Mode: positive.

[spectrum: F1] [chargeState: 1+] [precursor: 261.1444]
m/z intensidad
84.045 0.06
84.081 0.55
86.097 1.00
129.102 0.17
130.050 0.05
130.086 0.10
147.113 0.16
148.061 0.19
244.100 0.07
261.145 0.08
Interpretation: Main product ions: 148.061 C5H10NO4+, 129.102 C6H13N2O+, 86.097 C5H12N+, 84.081 C5H10N+. Tentative: Leu-Glu (C11H20N2O5, [M+H]+), C(CC(=O)O)C(NC(=O)C(N)CC(C)C)C(=O)O, or a close isomer. (Organic acids and derivatives / Carboxylic acids and derivatives). RT = 0.4 min

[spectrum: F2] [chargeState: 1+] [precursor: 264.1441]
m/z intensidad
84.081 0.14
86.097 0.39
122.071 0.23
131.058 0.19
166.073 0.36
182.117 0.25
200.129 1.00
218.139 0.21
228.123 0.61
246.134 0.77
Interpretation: Fragments: 246.134 C11H20NO5+, 228.123 C11H18NO4+, 218.139 C10H20NO4+, 200.129 C10H18NO3+, 182.117 C10H16NO2+, 86.097 C5H12N+. Ion C11H22NO6+, likely [M+H]+ of C11H21NO6; structure open. Class: Carboxylic acids and derivatives. Estimated probability 0.94. RT = 0.4 min.
Possible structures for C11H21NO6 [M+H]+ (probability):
- CC(C)CC(NCC(=O)C(O)C(O)CO)C(=O)O (0.42)
- CC(C)CC(NCC1(O)OCC(O)C1O)C(=O)O (in silico) (0.06)
- CCC(C)C(NCC(=O)C(O)C(O)CO)C(=O)O (0.04)
- none of these (0.48)

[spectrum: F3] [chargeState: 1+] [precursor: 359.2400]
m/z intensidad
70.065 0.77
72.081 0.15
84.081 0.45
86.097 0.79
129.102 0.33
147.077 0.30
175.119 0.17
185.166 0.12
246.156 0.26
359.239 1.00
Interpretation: Ion C15H31N6O4+, likely [M+H]+ of C15H30N6O4; structure open. Estimated probability 0.97. RT = 0.4 min

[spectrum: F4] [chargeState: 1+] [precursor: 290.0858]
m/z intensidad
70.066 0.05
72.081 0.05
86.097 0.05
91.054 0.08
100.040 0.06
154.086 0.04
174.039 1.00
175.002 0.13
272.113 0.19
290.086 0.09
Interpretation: Peaks explained: 174.039 C5H5N5NaO+, 154.086 C8H12NO2+, 100.040 C4H6NO2+, 91.054 C7H7+, 72.081 C4H10N+, 70.066 C4H8N+. Ion C10H13N5NaO4+, likely [M+Na]+ of C10H13N5O4; structure open. Estimated probability 0.94. RT = 0.5 min.
Possible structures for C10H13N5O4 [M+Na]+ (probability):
- 2'-Deoxyguanosine, N=c1nc(O)c2ncn(C3CC(O)C(CO)O3)c2[nH]1 (0.15)
- Nc1nc(=O)c2ncn(C3OC(CO)CC3O)c2[nH]1 (0.04)
- none of these (0.81)

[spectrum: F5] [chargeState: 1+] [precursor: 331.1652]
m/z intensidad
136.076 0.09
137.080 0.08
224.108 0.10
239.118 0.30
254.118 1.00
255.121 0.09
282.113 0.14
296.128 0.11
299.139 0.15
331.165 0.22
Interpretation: Assigned ions: 299.139 C17H19N2O3+, 282.113 C17H16NO3+, 254.118 C16H16NO2+, 239.118 C15H15N2O+. Ion formula probably C18H23N2O4+. Estimated probability 0.62. RT = 2.4 min

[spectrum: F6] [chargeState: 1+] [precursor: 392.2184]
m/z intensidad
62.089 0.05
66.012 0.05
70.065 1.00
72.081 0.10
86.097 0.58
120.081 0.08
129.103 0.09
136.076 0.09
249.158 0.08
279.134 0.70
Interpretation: Assigned ions: 279.134 C14H19N2O4+, 136.076 C8H10NO+, 129.103 C6H13N2O+, 86.097 C5H12N+, 72.081 C4H10N+, 70.065 C4H8N+. Ion C20H30N3O5+, likely [M+H]+ of C20H29N3O5; structure open. Estimated probability 0.91. RT = 2.4 min.
Possible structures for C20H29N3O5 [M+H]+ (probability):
- Ile-Pro-Tyr, CCC(C)C(N)C(=O)N1CCCC1C(=O)NC(Cc1ccc(O)cc1)C(=O)O (0.07)
- Leu-Pro-Tyr, CC(C)CC(N)C(=O)N1CCCC1C(=O)NC(Cc1ccc(O)cc1)C(=O)O (0.06)
- none of these (0.87)

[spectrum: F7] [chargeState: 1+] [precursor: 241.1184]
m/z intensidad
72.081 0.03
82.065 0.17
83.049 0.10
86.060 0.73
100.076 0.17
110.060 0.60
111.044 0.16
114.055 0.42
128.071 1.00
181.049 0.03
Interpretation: Peaks explained: 128.071 C6H10NO2+, 110.060 C6H8NO+, 86.060 C4H8NO+. The ion is C11H17N2O4+. Estimated probability 1.00. RT = 2.5 min

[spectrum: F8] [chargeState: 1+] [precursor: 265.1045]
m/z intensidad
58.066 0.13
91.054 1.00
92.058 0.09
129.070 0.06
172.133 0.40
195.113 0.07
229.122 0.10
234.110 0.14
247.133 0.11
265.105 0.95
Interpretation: The ion is C12H18NaO5+. This ion alone may not settle the call. Estimated probability 0.93. RT = 2.7 min

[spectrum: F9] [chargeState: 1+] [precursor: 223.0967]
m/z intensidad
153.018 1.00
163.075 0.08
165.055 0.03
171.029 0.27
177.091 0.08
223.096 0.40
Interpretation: Main product ions: 163.075 C10H11O2+, 153.018 C7H5O4+. Ion C12H15O4+, likely [M+H]+ of C12H14O4; structure open. Estimated probability 0.71. RT = 2.8 min.
Possible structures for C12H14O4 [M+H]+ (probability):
- 7-methyl-2-propyl-2,3-dihydropyrano[4,3-b]pyran-4,5-dione, CCCC1CC(=O)c2c(cc(C)oc2=O)O1 (0.22)
- 4-hydroxy-6-methyl-3-[(E)-4-methylpent-2-enoyl]pyran-2-one, Cc1cc(O)c(C(=O)C=CC(C)C)c(=O)o1 (0.19)
- 5,7-dihydroxy-2-propyl-2,3-dihydrochromen-4-one, CCCC1CC(=O)c2c(O)cc(O)cc2O1 (0.07)
- 3-hex-2-enoyl-4-hydroxy-6-methylpyran-2-one, CCCC=CC(=O)c1c(O)cc(C)oc1=O (0.04)
- Cc1cc2c(c(=O)o1)C(=O)CC(C(C)C)O2 (0.03)
- none of these (0.45)

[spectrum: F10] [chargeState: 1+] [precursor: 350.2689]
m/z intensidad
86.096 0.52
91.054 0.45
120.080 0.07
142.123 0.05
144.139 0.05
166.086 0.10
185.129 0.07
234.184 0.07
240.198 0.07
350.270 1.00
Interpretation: Peaks explained: 91.054 C7H7+, 86.096 C5H12N+. Ion C21H36NO3+, likely [M]+ of C21H36NO3; structure open. Estimated probability 0.74. RT = 2.9 min.
Possible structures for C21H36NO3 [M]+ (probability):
- C[N+](C)(CCCCCCCCCCC(O)C(=O)O)Cc1ccccc1 (in silico) (0.19)
- none of these (0.81)

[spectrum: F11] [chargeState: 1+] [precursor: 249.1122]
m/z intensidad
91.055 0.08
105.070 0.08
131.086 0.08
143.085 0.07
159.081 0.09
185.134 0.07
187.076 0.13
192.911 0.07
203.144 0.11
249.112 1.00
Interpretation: Main product ions: 187.076 C12H11O2+, 159.081 C11H11O+, 143.085 C11H11+, 131.086 C10H11+, 105.070 C8H9+, 91.055 C7H7+. The ion is C14H17O4+. Estimated probability 0.97. RT = 3.0 min.
Possible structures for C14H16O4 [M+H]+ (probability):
- Gelastatin B, CC=CC=CC=C1C=C(CCC(=O)O)C(=O)OC1 (0.10)
- CC1OC2(C=CC1=O)CC1(C)OC2(C)C=CC1=O (0.04)
- none of these (0.86)

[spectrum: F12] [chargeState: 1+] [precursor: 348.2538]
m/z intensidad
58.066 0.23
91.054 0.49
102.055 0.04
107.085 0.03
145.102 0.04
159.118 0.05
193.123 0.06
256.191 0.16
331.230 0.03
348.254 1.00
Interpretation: The ion is C21H34NO3+. Estimated probability 1.00. RT = 3.1 min

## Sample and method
Sample origin: Rattus norvegicus
Acquired on: Q Exactive
Preparation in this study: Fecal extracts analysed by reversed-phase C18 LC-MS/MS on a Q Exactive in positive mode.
Setting: chronic disruption of rhythms
Treatment: control diet
Material: feces
Data set: ONR Primary - Rat - fecal
Keywords: ONR, Stool, metabolomics, sleep, GNPS
